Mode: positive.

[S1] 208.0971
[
moz 120.081 height 100 annotation C8H10N+ phenylalanine immonium
moz 166.086 height 30 annotation C9H12NO2+ loss of C2H2O
moz 162.091 height 10 annotation C10H12NO+ loss of CH2O2
moz 84.960 height 4
moz 136.075 height 4
moz 190.122 height 3
moz 131.049 height 2 annotation C9H7O+ loss of C2H7NO2
]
Neutral formula C11H13NO3 ([M+H]+); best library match N-acetylphenylalanine, SMILES CC(=O)NC(Cc1ccccc1)C(=O)O. (Organic acids and derivatives / Carboxylic acids and derivatives). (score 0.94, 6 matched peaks). RT = 64.1 min

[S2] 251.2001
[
moz 251.199 height 100 annotation precursor
moz 135.116 height 18 annotation C10H15+
moz 121.101 height 17 annotation C9H13+
moz 95.086 height 16 annotation C7H11+
moz 149.132 height 15 annotation C11H17+
moz 81.070 height 13 annotation C6H9+
moz 93.070 height 13 annotation C7H9+
moz 69.071 height 12 annotation C5H9+
moz 109.101 height 11 annotation C8H13+
moz 233.189 height 11 annotation C16H25O+ loss of H2O
moz 205.195 height 9 annotation C15H25+ loss of CH2O2
moz 167.107 height 8 annotation C10H15O2+ loss of C6H12
moz 107.085 height 8 annotation C8H11+
moz 215.178 height 8 annotation C16H23+ loss of 2 H2O
moz 123.117 height 8 annotation C9H15+
moz 111.044 height 7 annotation C6H7O2+
moz 67.055 height 6 annotation C5H7+
moz 83.086 height 6 annotation C6H11+
moz 97.102 height 6 annotation C7H13+
moz 57.071 height 5 annotation C4H9+
moz 133.101 height 5 annotation C10H13+
moz 55.055 height 5 annotation C4H7+
moz 191.179 height 4 annotation C14H23+ loss of C2H4O2
moz 91.055 height 4
moz 79.055 height 4 annotation C6H7+
moz 91.075 height 4 annotation C4H11O2+
moz 111.117 height 4 annotation C8H15+
moz 139.075 height 3 annotation C8H11O2+
moz 85.029 height 3 annotation C4H5O2+
moz 85.065 height 3 annotation C5H9O+
moz 94.855 height 3
moz 88.004 height 3
]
C16H27O2+; most likely C16H26O2 as [M+H]+. No structure assigned. RT = 64.0 min.
Ranked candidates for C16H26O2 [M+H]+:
Sclareolide, CC1(C)CCCC2(C)C1CCC1(C)OC(=O)CC12: 11%
not listed: 89%

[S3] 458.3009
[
moz 458.300 height 100 annotation precursor
moz 440.290 height 42 annotation C26H38N3O3+ loss of H2O
moz 206.091 height 28 annotation C10H12N3O2+
moz 257.116 height 17 annotation C16H17O3+
moz 410.279 height 11 annotation C25H36N3O2+ loss of CH4O2
moz 124.045 height 7
moz 377.257 height 6 annotation C25H33N2O+ loss of CH7NO3
moz 436.184 height 6
moz 244.896 height 6
moz 62.927 height 5
]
Composition C26H40N3O4+; not identified further. RT = 64.1 min

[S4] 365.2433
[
moz 347.231 height 100 annotation C20H31N2O3+ loss of H2O
moz 365.242 height 23 annotation precursor
moz 301.225 height 14 annotation C19H29N2O+ loss of CH2O2 + H2O
moz 76.952 height 5
moz 257.761 height 5
moz 97.055 height 5
]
C20H33N2O4+; most likely C20H32N2O4 as [M+H]+. No structure assigned. RT = 64.0 min

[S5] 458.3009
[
moz 458.301 height 100 annotation precursor
moz 440.290 height 42 annotation C26H38N3O3+ loss of H2O
moz 206.091 height 35 annotation C10H12N3O2+
moz 410.278 height 22 annotation C25H36N3O2+ loss of CH4O2
moz 257.114 height 19 annotation C14H15N3O2+•
moz 91.884 height 8
moz 242.093 height 8
moz 449.924 height 6
]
Composition C26H40N3O4+; not identified further. RT = 64.1 min

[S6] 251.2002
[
moz 251.199 height 100 annotation precursor
moz 135.117 height 23 annotation C10H15+
moz 95.086 height 17 annotation C7H11+
moz 149.132 height 16 annotation C11H17+
moz 107.085 height 16 annotation C8H11+
moz 69.070 height 16 annotation C5H9+
moz 121.101 height 16 annotation C9H13+
moz 81.070 height 13 annotation C6H9+
moz 111.044 height 13 annotation C6H7O2+
moz 109.101 height 12 annotation C8H13+
moz 83.086 height 12 annotation C6H11+
moz 93.070 height 11 annotation C7H9+
moz 123.117 height 9 annotation C9H15+
moz 205.194 height 9 annotation C15H25+ loss of CH2O2
moz 233.189 height 9 annotation C16H25O+ loss of H2O
moz 55.055 height 8 annotation C4H7+
moz 167.106 height 8 annotation C10H15O2+ loss of C6H12
moz 67.055 height 7 annotation C5H7+
moz 79.055 height 7 annotation C6H7+
moz 191.179 height 6 annotation C14H23+ loss of C2H4O2
moz 57.071 height 6 annotation C4H9+
moz 133.100 height 6 annotation C10H13+
moz 97.101 height 5 annotation C7H13+
moz 209.189 height 4 annotation C14H25O+ loss of C2H2O
moz 215.179 height 4 annotation C16H23+ loss of 2 H2O
moz 125.095 height 4 annotation C8H13O+
moz 214.965 height 4
moz 105.070 height 4 annotation C8H9+
moz 109.064 height 3 annotation C7H9O+
moz 85.029 height 3 annotation C4H5O2+
moz 59.968 height 3
]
C16H27O2+; most likely C16H26O2 as [M+H]+. No structure assigned. RT = 64.1 min.
Ranked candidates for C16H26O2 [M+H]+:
Sclareolide, CC1(C)CCCC2(C)C1CCC1(C)OC(=O)CC12: 11%
not listed: 89%

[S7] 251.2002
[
moz 251.200 height 100 annotation precursor
moz 135.116 height 27 annotation C10H15+
moz 81.070 height 25 annotation C6H9+
moz 95.086 height 22 annotation C7H11+
moz 109.101 height 22 annotation C8H13+
moz 121.101 height 21 annotation C9H13+
moz 107.086 height 19 annotation C8H11+
moz 149.133 height 19 annotation C11H17+
moz 69.071 height 17 annotation C5H9+
moz 93.070 height 16 annotation C7H9+
moz 123.117 height 14 annotation C9H15+
moz 205.195 height 14 annotation C15H25+ loss of CH2O2
moz 111.044 height 13 annotation C6H7O2+
moz 83.086 height 12 annotation C6H11+
moz 67.055 height 12 annotation C5H7+
moz 167.106 height 11 annotation C10H15O2+ loss of C6H12
moz 97.102 height 11 annotation C7H13+
moz 191.179 height 8 annotation C14H23+ loss of C2H4O2
moz 79.055 height 7 annotation C6H7+
moz 233.189 height 7 annotation C16H25O+ loss of H2O
moz 111.081 height 7 annotation C7H11O+
moz 55.055 height 7
moz 119.086 height 7 annotation C9H11+
moz 71.050 height 6 annotation C4H7O+
moz 215.178 height 6 annotation C16H23+ loss of 2 H2O
moz 145.101 height 6
moz 149.095 height 6 annotation C10H13O+
moz 173.131 height 5 annotation C13H17+ loss of C3H10O2
moz 109.095 height 4
moz 197.206 height 4
moz 75.027 height 4
moz 59.976 height 4
]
Composition C16H27O2+; not identified further. Likely class: Fatty Acyls. RT = 64.1 min

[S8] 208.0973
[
moz 120.081 height 100 annotation C8H10N+ phenylalanine immonium
moz 166.086 height 34 annotation C9H12NO2+ loss of C2H2O
moz 162.091 height 14 annotation C10H12NO+ loss of CH2O2
moz 84.960 height 4
moz 190.123 height 4
moz 136.075 height 3
moz 149.059 height 3 annotation C9H9O2+ (piece *C(Cc1ccccc1)C(=O)O)
moz 148.076 height 2
moz 208.098 height 2 annotation precursor
]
N-acetylphenylalanine, C11H13NO3, [M+H]+, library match (level 2). SMILES CC(=O)NC(Cc1ccccc1)C(=O)O. Class: Organic acids and derivatives > Carboxylic acids and derivatives. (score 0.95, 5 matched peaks). RT = 64.0 min

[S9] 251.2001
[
moz 251.199 height 100 annotation precursor
moz 121.101 height 18 annotation C9H13+
moz 93.070 height 16 annotation C7H9+
moz 149.132 height 15 annotation C11H17+
moz 109.101 height 14 annotation C8H13+
moz 205.194 height 14 annotation C15H25+ loss of CH2O2
moz 123.117 height 14 annotation C9H15+
moz 135.116 height 13 annotation C10H15+
moz 81.070 height 13 annotation C6H9+
moz 69.071 height 13 annotation C5H9+
moz 83.086 height 11 annotation C6H11+
moz 111.044 height 10 annotation C6H7O2+
moz 191.179 height 10 annotation C14H23+ loss of C2H4O2
moz 95.086 height 10 annotation C7H11+
moz 67.055 height 9 annotation C5H7+
moz 167.107 height 8 annotation C10H15O2+ loss of C6H12
moz 107.086 height 8 annotation C8H11+
moz 133.101 height 7 annotation C10H13+
moz 233.190 height 6 annotation C16H25O+ loss of H2O
moz 107.049 height 6 annotation C7H7O+
moz 175.147 height 6 annotation C13H19+ loss of C3H8O2
moz 55.055 height 5 annotation C4H7+
moz 117.058 height 5
moz 59.013 height 5 annotation C2H3O2+
]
C16H27O2+; most likely C16H26O2 as [M+H]+. No structure assigned. RT = 64.0 min.
Ranked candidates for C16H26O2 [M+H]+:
Sclareolide, CC1(C)CCCC2(C)C1CCC1(C)OC(=O)CC12: 11%
not listed: 89%

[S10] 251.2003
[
moz 251.199 height 100 annotation precursor
moz 135.117 height 21 annotation C10H15+
moz 81.070 height 19 annotation C6H9+
moz 121.101 height 18 annotation C9H13+
moz 109.101 height 15 annotation C8H13+
moz 93.070 height 14 annotation C7H9+
moz 95.086 height 13 annotation C7H11+
moz 83.086 height 13 annotation C6H11+
moz 111.044 height 13 annotation C6H7O2+
moz 107.086 height 12 annotation C8H11+
moz 149.132 height 12 annotation C11H17+
moz 205.194 height 10 annotation C15H25+ loss of CH2O2
moz 67.055 height 10 annotation C5H7+
moz 69.071 height 10 annotation C5H9+
moz 55.055 height 9 annotation C4H7+
moz 167.106 height 8 annotation C10H15O2+ loss of C6H12
moz 123.117 height 8 annotation C9H15+
moz 163.147 height 8 annotation C12H19+ loss of C4H8O2
moz 233.189 height 8 annotation C16H25O+ loss of H2O
moz 191.178 height 7 annotation C14H23+ loss of C2H4O2
moz 215.179 height 7 annotation C16H23+ loss of 2 H2O
moz 91.055 height 5 annotation C7H7+
moz 85.065 height 5 annotation C5H9O+
moz 111.081 height 5 annotation C7H11O+
moz 149.095 height 5 annotation C10H13O+
moz 173.132 height 5 annotation C13H17+ loss of C3H10O2
moz 137.132 height 4 annotation C10H17+
moz 57.071 height 4 annotation C4H9+
moz 79.055 height 4 annotation C6H7+
moz 153.159 height 4
moz 186.890 height 4
moz 189.161 height 4
moz 164.162 height 3
]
C16H27O2+; most likely C16H26O2 as [M+H]+. No structure assigned. RT = 64.0 min.
Ranked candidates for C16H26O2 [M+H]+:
Sclareolide, CC1(C)CCCC2(C)C1CCC1(C)OC(=O)CC12: 11%
not listed: 89%

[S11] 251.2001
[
moz 251.200 height 100 annotation precursor
moz 109.101 height 19 annotation C8H13+
moz 135.116 height 15 annotation C10H15+
moz 107.086 height 15 annotation C8H11+
moz 83.086 height 14 annotation C6H11+
moz 81.070 height 14 annotation C6H9+
moz 121.101 height 14 annotation C9H13+
moz 205.195 height 13 annotation C15H25+ loss of CH2O2
moz 149.132 height 12 annotation C11H17+
moz 95.086 height 12 annotation C7H11+
moz 93.070 height 10 annotation C7H9+
moz 69.071 height 10 annotation C5H9+
moz 191.178 height 9 annotation C14H23+ loss of C2H4O2
moz 111.044 height 9 annotation C6H7O2+
moz 123.117 height 9 annotation C9H15+
moz 55.055 height 8 annotation C4H7+
moz 167.106 height 7 annotation C10H15O2+ loss of C6H12
moz 233.190 height 6 annotation C16H25O+ loss of H2O
moz 133.101 height 4 annotation C10H13+
moz 85.065 height 4 annotation C5H9O+
moz 97.101 height 4 annotation C7H13+
moz 111.117 height 4 annotation C8H15+
moz 57.071 height 4 annotation C4H9+
moz 123.081 height 4 annotation C8H11O+
moz 67.055 height 4 annotation C5H7+
moz 121.065 height 4 annotation C8H9O+
moz 209.189 height 4 annotation C14H25O+ loss of C2H2O
moz 163.147 height 3 annotation C12H19+ loss of C4H8O2
moz 147.115 height 3 annotation C11H15+
moz 51.002 height 2
]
C16H27O2+; most likely C16H26O2 as [M+H]+. No structure assigned. RT = 64.0 min.
Ranked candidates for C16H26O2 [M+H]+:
Sclareolide, CC1(C)CCCC2(C)C1CCC1(C)OC(=O)CC12: 11%
not listed: 89%

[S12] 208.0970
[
moz 120.081 height 100 annotation C8H10N+ phenylalanine immonium
moz 166.086 height 29 annotation C9H12NO2+ loss of C2H2O
moz 162.091 height 15 annotation C10H12NO+ loss of CH2O2
moz 136.075 height 4
moz 190.122 height 3
moz 208.096 height 3 annotation precursor
moz 84.960 height 3
moz 143.997 height 2
]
[M+H]+, C11H13NO3, c1(CC(NC(C)=O)C(=O)O)ccccc1, N-acetylphenylalanine [level 2]. Class: Organic acids and derivatives > Carboxylic acids and derivatives. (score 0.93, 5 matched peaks). RT = 64.0 min

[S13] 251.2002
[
moz 251.199 height 100 annotation precursor
moz 109.101 height 19 annotation C8H13+
moz 107.085 height 17 annotation C8H11+
moz 81.070 height 16 annotation C6H9+
moz 135.116 height 16 annotation C10H15+
moz 149.132 height 15 annotation C11H17+
moz 93.070 height 15 annotation C7H9+
moz 121.101 height 14 annotation C9H13+
moz 69.071 height 13 annotation C5H9+
moz 205.195 height 12 annotation C15H25+ loss of CH2O2
moz 111.044 height 11 annotation C6H7O2+
moz 95.086 height 11 annotation C7H11+
moz 233.190 height 9 annotation C16H25O+ loss of H2O
moz 83.086 height 8 annotation C6H11+
moz 123.116 height 8 annotation C9H15+
moz 67.055 height 8 annotation C5H7+
moz 55.055 height 8 annotation C4H7+
moz 191.179 height 7 annotation C14H23+ loss of C2H4O2
moz 167.106 height 7 annotation C10H15O2+ loss of C6H12
moz 133.101 height 7 annotation C10H13+
moz 97.101 height 6 annotation C7H13+
moz 149.095 height 5 annotation C10H13O+
moz 159.117 height 5
moz 119.085 height 5 annotation C9H11+
moz 175.149 height 5
moz 125.060 height 4 annotation C7H9O2+
moz 79.055 height 4 annotation C6H7+
moz 111.081 height 4 annotation C7H11O+
]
C16H27O2+; most likely C16H26O2 as [M+H]+. No structure assigned. RT = 64.1 min.
Ranked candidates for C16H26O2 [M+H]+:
Sclareolide, CC1(C)CCCC2(C)C1CCC1(C)OC(=O)CC12: 11%
not listed: 89%

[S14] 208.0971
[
moz 120.081 height 100 annotation C8H10N+ phenylalanine immonium
moz 166.086 height 30 annotation C9H12NO2+ loss of C2H2O
moz 162.091 height 15 annotation C10H12NO+ loss of CH2O2
moz 84.960 height 3
moz 190.121 height 3
moz 136.075 height 3
moz 149.059 height 3 annotation C9H9O2+ (piece *C(Cc1ccccc1)C(=O)O)
]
N-acetylphenylalanine, C11H13NO3, [M+H]+, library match (level 2). SMILES CC(=O)NC(Cc1ccccc1)C(=O)O. Belongs to Organic acids and derivatives > Carboxylic acids and derivatives. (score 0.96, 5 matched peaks). RT = 64.0 min

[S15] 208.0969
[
moz 120.081 height 100 annotation C8H10N+ phenylalanine immonium
moz 166.086 height 28 annotation C9H12NO2+ loss of C2H2O
moz 162.091 height 13 annotation C10H12NO+ loss of CH2O2
moz 84.960 height 6
moz 136.075 height 4
moz 149.059 height 3 annotation C9H9O2+ (piece *C(Cc1ccccc1)C(=O)O)
moz 143.997 height 2
]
[M+H]+, C11H13NO3, CC(=O)NC(Cc1ccccc1)C(=O)O, N-acetylphenylalanine [level 2]. (Organic acids and derivatives / Carboxylic acids and derivatives). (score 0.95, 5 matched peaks). RT = 64.0 min

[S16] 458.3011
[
moz 458.300 height 100 annotation precursor
moz 440.290 height 47 annotation C26H38N3O3+ loss of H2O
moz 206.091 height 34 annotation C10H12N3O2+
moz 410.279 height 20 annotation C25H36N3O2+ loss of CH4O2
moz 257.115 height 20 annotation C14H15N3O2+•
moz 201.091 height 7 annotation C13H13O2+
moz 137.977 height 6
moz 202.781 height 6
]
Composition C26H40N3O4+; not identified further. RT = 64.1 min

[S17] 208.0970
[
moz 120.081 height 100 annotation C8H10N+ phenylalanine immonium
moz 166.086 height 28 annotation C9H12NO2+ loss of C2H2O
moz 162.091 height 12 annotation C10H12NO+ loss of CH2O2
moz 136.076 height 4
moz 84.960 height 4
moz 190.123 height 2
moz 149.058 height 2 annotation C9H9O2+ (piece *C(Cc1ccccc1)C(=O)O)
]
[M+H]+, C11H13NO3, CC(=O)NC(Cc1ccccc1)C(=O)O, N-acetylphenylalanine [level 2]. Belongs to Carboxylic acids and derivatives. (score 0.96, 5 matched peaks). RT = 63.9 min

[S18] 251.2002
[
moz 251.200 height 100 annotation precursor
moz 135.116 height 23 annotation C10H15+
moz 121.101 height 22 annotation C9H13+
moz 81.070 height 22 annotation C6H9+
moz 95.086 height 21 annotation C7H11+
moz 69.071 height 19 annotation C5H9+
moz 107.086 height 18 annotation C8H11+
moz 149.133 height 16 annotation C11H17+
moz 205.195 height 16 annotation C15H25+ loss of CH2O2
moz 83.086 height 15 annotation C6H11+
moz 93.071 height 14 annotation C7H9+
moz 191.179 height 14 annotation C14H23+ loss of C2H4O2
moz 109.102 height 13 annotation C8H13+
moz 123.117 height 11 annotation C9H15+
moz 67.055 height 11 annotation C5H7+
moz 167.106 height 10 annotation C10H15O2+ loss of C6H12
moz 111.044 height 10 annotation C6H7O2+
moz 233.191 height 10 annotation C16H25O+ loss of H2O
moz 85.065 height 9 annotation C5H9O+
moz 55.055 height 7
moz 161.132 height 6 annotation C12H17+ loss of C4H10O2
moz 59.050 height 5
moz 78.994 height 4
]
C16H27O2+; most likely C16H26O2 as [M+H]+. No structure assigned. RT = 64.0 min

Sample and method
Sample origin: Streptomyces coelicolor
Instrument: Diones UltiMate 3000
Preparation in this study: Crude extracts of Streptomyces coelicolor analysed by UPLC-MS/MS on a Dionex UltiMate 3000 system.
Data set: Streptomyces data August 2019
Keywords: Streptomyces
